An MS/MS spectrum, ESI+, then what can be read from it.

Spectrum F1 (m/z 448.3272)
high | 97.0286 [C5H5O2+] 97.1014 [C7H13+]
mid | 55.0548 [C4H7+] 57.0340 [C3H5O+] 57.0704 [C4H9+] 67.0546 [C5H7+] 69.0703 [C5H9+] 81.0701 [C6H9+] 83.0857 [C6H11+] 93.0700 [C7H9+] 95.0856 [C7H11+] 107.0857 [C8H11+] 109.1015 [C8H13+] 111.1171 [C8H15+] 115.0394 [C5H7O3+] 119.0859 [C9H11+] 121.1015 [C9H13+] 123.1172 [C9H15+] 133.1017 [C10H13+] 135.1173 [C10H15+] 137.0464 147.1173 [C11H15+] 149.1328 [C11H17+] 161.1326 [C12H17+] 163.1483 [C12H19+] 245.2266 [C18H29+] 263.2372 281.2479 [C18H33O2+]
low | 69.0339 [C4H5O+] 97.0650 [C6H9O+] 105.0701 [C8H9+] 137.0966 [C9H13O+] 151.1121 [C10H15O+] 165.1278 [C11H17O+] 175.1485 [C13H19+] 179.1436 [C12H19O+]
Level 4: C23H46NO7+. Retention 298 s.

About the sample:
Organism or sample type: Mus musculus
Mass spectrometer: Q-Exactive
Sample metadata: material: feces
Title: assorted dataset
Keywords: hypoxia atherosclerosis sleep apnea
